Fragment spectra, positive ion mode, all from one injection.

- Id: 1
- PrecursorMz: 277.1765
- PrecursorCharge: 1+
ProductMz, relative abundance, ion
56.0503, 585, C3H6N+
70.0659, 1274, C4H8N+
72.0815, 767, C4H10N+
82.0656, 630, C5H8N+
84.0814, 3008, C5H10N+
86.0973, 747, C5H12N+
88.0763, 642, C4H10NO+
100.0762, 6797, C5H10NO+
116.0704, 501, C5H10NO2+
118.0866, 10000, C5H12NO2+
130.0865, 709, C6H12NO2+
136.0758, 640, C8H10NO+
146.0596, 424, C9H8NO+
156.1019, 826, C8H14NO2+
176.0702, 408, 
231.0748, 424, 
231.1118, 499, 
232.0950, 1093, 
259.1079, 775, 
259.1661, 785, C12H23N2O4+ loss of H2O
277.1804, 2144, 
-> C12H25N2O5+; most likely C12H24N2O5 as [M+H]+. No structure assigned. Likely class: Carboxylic acids and derivatives. (p = 0.95). It comes off at 0.7 min.

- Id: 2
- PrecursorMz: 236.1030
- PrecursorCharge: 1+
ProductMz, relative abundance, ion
55.0550, 414, C4H7+
84.0814, 443, C5H10N+
87.0444, 346, C4H7O2+
101.0601, 887, C5H9O2+
137.1074, 1133, C8H13N2+ loss of C3HNO3
148.1120, 779, C10H14N+ loss of CN2O3
150.0662, 964, C7H8N3O+ loss of C4H6O2
175.1229, 881, 
200.0816, 339, C11H10N3O+ loss of 2 H2O
218.0925, 7671, C11H12N3O2+ loss of H2O
219.0954, 522, 
220.1326, 352, 
236.1032, 10000, precursor
-> C11H14N3O3+; most likely C11H13N3O3 as [M+H]+. No structure assigned. (p = 0.85). It comes off at 0.7 min.
Ranked candidates for C11H13N3O3 [M+H]+: 4-[(2-oxo-1,3-dihydrobenzimidazol-5-yl)amino]butanoic acid, O=C(O)CCCNc1ccc2[nH]c(=O)[nH]c2c1: 0.37; something else: 0.63

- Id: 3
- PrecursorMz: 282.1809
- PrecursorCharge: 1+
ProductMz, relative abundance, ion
55.0550, 1770, C4H7+
56.0502, 1000, C3H6N+
70.0658, 1278, C4H8N+
72.0814, 935, C4H10N+
83.0498, 1123, C5H7O+
83.0611, 1798, C4H7N2+
84.0455, 918, C4H6NO+
84.0815, 4834, C5H10N+
101.0602, 4260, C5H9O2+
112.0761, 904, C6H10NO+
121.0764, 2307, C7H9N2+
130.0866, 3523, C6H12NO2+
135.0917, 4602, C8H11N2+
138.0914, 1702, C8H12NO+
147.0917, 2815, C9H11N2+
156.1014, 4055, C8H14NO2+
164.0702, 1096, C9H10NO2+
165.1024, 10000, C9H13N2O+
181.0974, 1112, C9H13N2O2+
181.1338, 884, C10H17N2O+
182.0814, 3064, C9H12NO3+
183.1131, 2769, C9H15N2O2+ loss of C5H9NO
246.1590, 4131, 
264.1697, 3638, 
264.8178, 794, 
265.1217, 1025, 
278.9807, 714, 
282.1817, 7051, precursor
-> Composition C14H24N3O3+; not identified further. (p = 0.94). It comes off at 0.7 min.

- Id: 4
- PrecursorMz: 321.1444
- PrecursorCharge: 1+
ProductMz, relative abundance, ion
70.0659, 1194, C4H8N+
84.0813, 4783, C5H10N+
86.0972, 626, C5H12N+
90.1259, 601, 
114.0552, 1576, C5H8NO2+
116.0707, 1299, C5H10NO2+
152.0701, 764, C8H10NO2+
212.0891, 862, 
241.9927, 780, 
285.1237, 4221, C16H17N2O3+ loss of 2 H2O
297.8225, 719, 
303.1337, 5454, C16H19N2O4+ loss of H2O
321.1445, 10000, precursor
-> C16H21N2O5+; most likely C16H20N2O5 as [M+H]+. No structure assigned. (p = 0.78). It comes off at 0.8 min.
Ranked candidates for C16H20N2O5 [M+H]+: Cc1ncc(CO)c(Cc2nc(C)c(O)c(CO)c2CO)c1O: 0.33; CC1=C(O)C(=CO)C(CO)=CN1Cc1cnc(C)c(O)c1CO: 0.13; Cc1ncc(CO)c(CO)c1Oc1c(C)ncc(CO)c1CO: 0.08; Cc1ncc(Cc2nc(C)c(O)c(CO)c2CO)c(CO)c1O: 0.04; Cc1ncc(COCc2c(CO)cnc(C)c2O)c(CO)c1O: 0.03; something else: 0.39

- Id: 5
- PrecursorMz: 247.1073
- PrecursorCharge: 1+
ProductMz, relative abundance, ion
70.0293, 1221, C3H4NO+
70.0659, 4736, C4H8N+
74.0245, 1299, C2H4NO2+
84.0813, 4902, C5H10N+
86.0970, 5312, 
102.0555, 1202, C4H8NO2+
112.0874, 1515, 
121.0650, 2959, C8H9O+
126.0548, 1100, C6H8NO2+
130.0645, 1245, C9H8N+
130.0860, 1041, 
132.1017, 1096, 
156.1028, 1338, 
158.0603, 4585, C10H8NO+ loss of C3H7NO2
160.0758, 1370, C10H10NO+ loss of C3H5NO2
175.0874, 1110, C10H11N2O+ loss of C3H4O2
201.1023, 10000, C12H13N2O+ loss of CH2O2
201.1215, 1908, 
230.1038, 3218, 
247.1076, 7197, precursor
-> Best ion formula, uncertain: C13H15N2O3+. (p = 0.76). It comes off at 0.8 min.

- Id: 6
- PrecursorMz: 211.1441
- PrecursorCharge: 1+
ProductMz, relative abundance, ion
69.0708, 454, C5H9+
70.0660, 592, C4H8N+
82.0657, 1434, C5H8N+
84.0815, 3904, C5H10N+
84.9601, 395, 
86.0970, 1642, C5H12N+
89.0424, 3350, 
94.0655, 693, C6H8N+
96.0816, 505, C6H10N+
100.0759, 522, C5H10NO+
101.0599, 883, C5H9O2+
110.0604, 440, C6H8NO+
111.0920, 665, C6H11N2+
112.0395, 752, C5H6NO2+ loss of C6H13N
130.0858, 415, C6H12NO2+ loss of C5H7N
132.9076, 408, 
148.1120, 1451, C10H14N+ loss of CH5NO2
150.1278, 1613, C10H16N+ loss of CH3NO2
166.0498, 1295, 
175.0165, 369, 
192.1029, 517, 
193.1329, 559, 
194.0933, 2069, 
194.1178, 1290, C11H16NO2+ loss of NH3
211.1439, 10000, precursor
-> Composition C11H19N2O2+; not identified further. (p = 0.98). It comes off at 0.8 min.

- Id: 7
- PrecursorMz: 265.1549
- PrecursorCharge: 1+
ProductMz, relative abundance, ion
55.0551, 680, C4H7+
58.8928, 177, 
70.0658, 808, C4H8N+
83.0498, 339, C5H7O+
84.0815, 933, C5H10N+
86.0972, 278, C5H12N+
87.0202, 233, 
101.0605, 430, C5H9O2+
109.9209, 215, 
110.0719, 240, 
120.0813, 289, C8H10N+
132.0810, 253, C9H10N+
149.0599, 753, C9H9O2+
164.1069, 282, C10H14NO+
165.1024, 2487, C9H13N2O+
166.0865, 756, C9H12NO2+ loss of C5H9NO
201.1030, 528, C12H13N2O+ loss of C2H8O2
229.0974, 334, 
247.1089, 289, 
247.1439, 266, C14H19N2O2+ loss of H2O
265.1549, 10000, precursor
-> Composition C14H21N2O3+; not identified further. (p = 0.99). It comes off at 0.8 min.

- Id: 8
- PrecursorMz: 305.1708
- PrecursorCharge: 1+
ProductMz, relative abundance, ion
55.0551, 894, C4H7+
70.0658, 684, C4H8N+
72.0814, 406, C4H10N+
83.0497, 770, C5H7O+
84.0814, 1843, C5H10N+
86.0970, 1147, C5H12N+
100.0762, 10000, C5H10NO+
101.0600, 1633, C5H9O2+
116.0710, 1176, C5H10NO2+
128.0711, 473, C6H10NO2+
130.0862, 566, C6H12NO2+
132.1023, 1334, C6H14NO2+
145.0976, 656, C6H13N2O2+
146.0812, 7769, C6H12NO3+
173.0923, 623, C7H13N2O3+
187.0868, 3032, C11H11N2O+
205.0982, 425, C11H13N2O2+
241.1553, 450, C12H21N2O3+ loss of CH2O2 + H2O
259.1656, 2852, C12H23N2O4+ loss of CH2O2
287.1603, 513, C13H23N2O5+ loss of H2O
-> C13H25N2O6+; most likely C13H24N2O6 as [M+H]+. No structure assigned. Likely class: Carboxylic acids and derivatives. (p = 0.97). It comes off at 0.9 min.
Ranked candidates for C13H24N2O6 [M+H]+: CCC(C)C(NC(=O)C(NC(C)C(=O)O)C(C)O)C(=O)O (in silico): 0.05; CCC(C)C(NC(=O)C(C)NC(C(=O)O)C(C)O)C(=O)O (in silico): 0.05; something else: 0.90

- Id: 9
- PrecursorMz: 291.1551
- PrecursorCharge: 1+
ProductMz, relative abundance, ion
56.0500, 737, C3H6N+
58.0661, 1212, C3H8N+
63.8848, 548, 
70.0657, 1155, C4H8N+
72.0813, 635, C4H10N+
74.0607, 864, C3H8NO+
80.0501, 499, C5H6N+
84.0813, 3015, C5H10N+
86.0606, 4758, C4H8NO+
86.0970, 1881, C5H12N+
112.1123, 906, C7H14N+
132.0656, 10000, C5H10NO3+
132.1022, 858, C6H14NO2+
159.9076, 659, 
161.0716, 617, C9H9N2O+
173.0646, 680, 
199.1436, 1173, C10H19N2O2+ loss of C2H4O4
208.8094, 610, 
230.1052, 638, 
245.1488, 3867, 
-> C12H23N2O6+; most likely C12H22N2O6 as [M+H]+. No structure assigned. Likely class: Carboxylic acids and derivatives. (p = 0.96). It comes off at 0.9 min.

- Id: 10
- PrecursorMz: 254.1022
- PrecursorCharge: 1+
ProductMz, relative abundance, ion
55.0550, 1721, C4H7+
83.0497, 748, C5H7O+
84.0816, 1187, C5H10N+
101.0602, 3076, C5H9O2+
112.0397, 824, C5H6NO2+
134.0962, 481, C9H12N+
136.0758, 781, C8H10NO+
140.0342, 9482, C6H6NO3+
154.0498, 10000, C7H8NO3+
155.0533, 556, 
235.1436, 433, 
254.1021, 1818, precursor
-> Composition C12H16NO5+; not identified further. (p = 0.99). It comes off at 0.9 min.

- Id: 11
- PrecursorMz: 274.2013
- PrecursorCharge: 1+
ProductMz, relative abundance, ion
70.0660, 1058, C4H8N+
84.0814, 2184, C5H10N+
86.0970, 640, C5H12N+
116.0709, 900, C5H10NO2+
196.1693, 1587, C12H22NO+ loss of C2H6O3
256.1902, 2300, C14H26NO3+ loss of H2O
274.2013, 10000, precursor
-> Composition C14H28NO4+; not identified further. (p = 0.97). It comes off at 1.0 min.
Ranked candidates for C14H27NO4 [M+H]+: 2-(nonylamino)pentanedioic acid, CCCCCCCCCNC(CCC(=O)O)C(=O)O: 0.12; CC1NC(CCCCCC(O)CC(=O)O)CCC1O (in silico): 0.04; something else: 0.84

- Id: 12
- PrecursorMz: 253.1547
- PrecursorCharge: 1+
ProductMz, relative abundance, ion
55.0550, 720, C4H7+
57.9030, 274, 
70.0659, 354, C4H8N+
70.8854, 427, 
84.0814, 3906, C5H10N+
100.0762, 687, C5H10NO+
101.0601, 2103, C5H9O2+
104.1072, 425, C5H14NO+
108.0811, 448, C7H10N+
110.0720, 616, 
112.0395, 673, C5H6NO2+
124.0760, 2183, C7H10NO+
130.0864, 829, C6H12NO2+
134.0962, 446, C9H12N+
136.0757, 1892, C8H10NO+
140.0343, 4927, C6H6NO3+
148.1121, 621, C10H14N+
152.0708, 753, C8H10NO2+
154.0498, 5977, C7H8NO3+ loss of C6H13N
160.1117, 2223, C11H14N+ loss of C2H7NO3
193.1332, 478, C11H17N2O+ loss of C2H4O2
207.1119, 362, 
208.0983, 635, 
208.1332, 3594, C12H18NO2+ loss of CH3NO
221.1264, 394, 
235.1443, 1541, C13H19N2O2+ loss of H2O
236.0920, 457, 
253.1548, 10000, precursor
-> Best ion formula, uncertain: C13H21N2O3+. (p = 0.57). It comes off at 1.0 min.

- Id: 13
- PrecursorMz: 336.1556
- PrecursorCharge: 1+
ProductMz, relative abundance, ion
70.0660, 551, C4H8N+
84.0813, 1614, C5H10N+
123.0794, 1704, C6H9N3+•
130.0858, 590, C6H12NO2+
189.1018, 694, C11H13N2O+
230.1285, 550, C13H16N3O+
240.1131, 594, C14H14N3O+ loss of C2H8O4
246.1241, 2277, C13H16N3O2+ loss of C3H6O3
258.1239, 4070, C14H16N3O2+ loss of C2H6O3
272.1383, 1117, C12H20N2O5+•
275.1010, 1038, 
276.1341, 10000, C14H18N3O3+ loss of C2H4O2
277.1370, 614, 
282.1252, 931, C16H16N3O2+ loss of 3 H2O
288.1347, 545, C15H18N3O3+ loss of CH4O2
292.1663, 441, C15H22N3O3+ loss of CO2
300.1338, 2206, C16H18N3O3+ loss of 2 H2O
306.1451, 617, C15H20N3O4+ loss of CH2O
318.1454, 3032, C16H20N3O4+ loss of H2O
336.1570, 2002, precursor
-> C16H22N3O5+; most likely C16H21N3O5 as [M+H]+. No structure assigned. (p = 0.92). It comes off at 1.1 min.

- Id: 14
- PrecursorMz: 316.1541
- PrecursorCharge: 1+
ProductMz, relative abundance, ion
50.0690, 249, 
55.0550, 889, C4H7+
70.0659, 1429, C4H8N+
80.9157, 290, 
84.0814, 1272, C5H10N+
86.0966, 403, C5H12N+
101.0601, 1646, C5H9O2+
116.0706, 433, C5H10NO2+
148.0395, 343, C8H6NO2+
157.0973, 844, 
185.0819, 580, C9H13O4+
216.1019, 3391, C13H14NO2+
229.1542, 967, 
285.1358, 1448, C17H19NO3+•
299.1024, 1160, 
307.7785, 386, 
316.1543, 10000, precursor
-> Composition C18H22NO4+; not identified further. (p = 0.98). It comes off at 1.1 min.

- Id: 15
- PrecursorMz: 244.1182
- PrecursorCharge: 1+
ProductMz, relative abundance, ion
70.0659, 759, C4H8N+
72.0815, 553, C4H10N+
83.0493, 501, C5H7O+
84.0447, 457, C4H6NO+
84.0816, 2281, C5H10N+
101.0596, 474, C5H9O2+
116.0708, 505, C5H10NO2+
180.1019, 10000, C10H14NO2+ loss of CH2O2 + H2O
217.1779, 472, 
226.1075, 3164, C11H16NO4+ loss of H2O
232.0931, 508, 
244.1178, 1935, precursor
-> C11H18NO5+; most likely C11H17NO5 as [M+H]+. No structure assigned. (p = 0.75). It comes off at 1.2 min.

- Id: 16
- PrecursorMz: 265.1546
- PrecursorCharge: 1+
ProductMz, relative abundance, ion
65.0594, 380, 
69.0709, 442, C5H9+
70.0656, 598, C4H8N+
72.0812, 558, C4H10N+
79.0514, 530, 
84.0814, 1469, C5H10N+
105.8547, 521, 
120.0812, 6909, C8H10N+
201.8940, 462, 
220.0965, 531, C12H14NO3+ loss of C2H7N
247.1438, 1068, C14H19N2O2+ loss of H2O
265.1545, 10000, precursor
-> Composition C14H21N2O3+; not identified further. Likely class: Carboxylic acids and derivatives. (p = 1.00). It comes off at 1.4 min.
Ranked candidates for C14H20N2O3 [M+H]+: Phenylalanylvaline, CC(C)C(NC(=O)C(N)Cc1ccccc1)C(=O)O: 0.26; CC(C)C(NC(=O)CNCc1ccccc1)C(=O)O: 0.09; 2-(5-aminopentanoylamino)-3-phenylpropanoic acid, NCCCCC(=O)NC(Cc1ccccc1)C(=O)O: 0.04; Valylphenylalanine, CC(C)C(N)C(=O)NC(Cc1ccccc1)C(=O)O: 0.04; something else: 0.57

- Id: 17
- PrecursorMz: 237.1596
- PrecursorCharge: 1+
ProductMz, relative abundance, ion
84.0813, 1129, C5H10N+
137.1072, 499, C8H13N2+
167.9426, 449, 
192.1014, 591, C11H14NO2+ loss of C2H7N
208.0983, 480, 
237.1595, 10000, precursor
-> Composition C13H21N2O2+; not identified further. (p = 0.97). It comes off at 1.6 min.

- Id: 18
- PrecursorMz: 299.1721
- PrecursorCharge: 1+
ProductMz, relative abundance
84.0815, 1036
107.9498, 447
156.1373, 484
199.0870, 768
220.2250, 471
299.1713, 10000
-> No confident match or formula. It comes off at 1.6 min.

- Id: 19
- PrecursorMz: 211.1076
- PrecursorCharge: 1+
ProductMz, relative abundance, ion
54.0203, 416, 
55.0551, 423, C4H7+
70.0658, 808, C4H8N+
82.0658, 611, C5H8N+
83.0497, 468, C5H7O+
84.0814, 1665, C5H10N+
101.0601, 1437, C5H9O2+
106.0655, 660, C7H8N+
110.0604, 854, C6H8NO+
120.0811, 679, C8H10N+ loss of C2H5NO3
146.0962, 610, 
150.0913, 10000, C9H12NO+ loss of CH3NO2
164.0706, 768, C9H10NO2+ loss of CH5NO
164.1068, 1183, 
167.1184, 562, C9H15N2O+ loss of CO2
168.1020, 2610, C9H14NO2+ loss of HNCO
176.0705, 2910, C10H10NO2+ loss of H2O + NH3
192.1017, 1521, 
193.0981, 599, C10H13N2O2+ loss of H2O
193.1339, 589, 
194.0811, 1942, C10H12NO3+ loss of NH3
211.1082, 1769, precursor
-> Composition C10H15N2O3+; not identified further. (p = 1.00). It comes off at 1.9 min.

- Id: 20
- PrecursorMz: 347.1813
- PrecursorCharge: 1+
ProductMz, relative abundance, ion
70.0660, 1094, C4H8N+
72.0816, 575, C4H10N+
74.0607, 3481, C3H8NO+
84.0815, 2605, C5H10N+
86.0970, 1322, C5H12N+
87.0448, 733, C4H7O2+
96.0261, 424, 
116.0712, 609, C5H10NO2+
130.0865, 626, C6H12NO2+
158.0814, 1077, C7H12NO3+
160.0967, 1960, C7H14NO3+
170.0809, 1085, C8H12NO3+
172.0972, 1038, C8H14NO3+
188.0196, 446, C6H6NO6+
188.0916, 10000, C8H14NO4+
215.1030, 669, C9H15N2O4+
301.1752, 1516, C14H25N2O5+ loss of CH2O2
329.1140, 618, 
-> Level 4: C15H26N2O7 | [M+H]+. It comes off at 2.1 min.

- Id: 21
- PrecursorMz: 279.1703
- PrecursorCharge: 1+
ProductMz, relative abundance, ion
70.0658, 817, C4H8N+
84.0813, 1342, C5H10N+
85.9506, 247, 
116.0709, 524, C5H10NO2+
149.0232, 351, C8H5O3+
161.0696, 321, 
261.1593, 1289, C15H21N2O2+ loss of H2O
279.1703, 10000, precursor
-> Best ion formula, uncertain: C15H23N2O3+. (p = 0.53). It comes off at 2.1 min.

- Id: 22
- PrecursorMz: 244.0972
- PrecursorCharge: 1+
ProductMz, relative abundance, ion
56.0506, 392, 
64.0937, 339, 
70.0659, 1216, C4H8N+
79.0548, 873, C6H7+
81.0707, 381, C6H9+
84.0814, 1926, 
86.0969, 2998, 
96.0448, 6377, C5H6NO+
103.0546, 4705, C8H7+
107.0496, 2798, C7H7O+
116.0712, 404, 
130.0655, 1027, C9H8N+
131.0492, 6353, C9H7O+
146.0584, 347, 
149.0600, 482, C9H9O2+ loss of C5H5NO
150.0547, 676, C8H8NO2+ loss of C6H6O
152.1066, 346, 
156.0791, 534, 
168.7909, 501, 
170.0961, 1326, C12H12N+ loss of C2H2O3
185.8275, 374, 
188.0710, 471, C11H10NO2+ loss of C3H4O
244.0967, 10000, precursor
-> Composition C14H14NO3+; not identified further. (p = 0.94). It comes off at 2.1 min.
Ranked candidates for C14H14NO3 [M]+: 2-(3-hydroxypyridin-1-ium-1-yl)-3-phenylpropanoate, O=C(O)C(Cc1ccccc1)[n+]1cccc(O)c1: 0.30; something else: 0.70

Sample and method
Sample origin: Rattus norvegicus
Acquired on: Q Exactive
Study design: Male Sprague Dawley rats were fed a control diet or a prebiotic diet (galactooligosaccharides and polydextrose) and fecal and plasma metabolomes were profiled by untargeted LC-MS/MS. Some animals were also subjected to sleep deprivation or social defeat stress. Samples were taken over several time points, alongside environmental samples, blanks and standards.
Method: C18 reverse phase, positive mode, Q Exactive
Treatment: control diet
Time: time point 1
Material: feces
Latitude and longitude as deposited: 42.06 N, 87.67 W
Extract: methanol-water methanol-water (1:1)
Strain: Sprague Dawley
Study: ONR Primary - Stool and Plasma
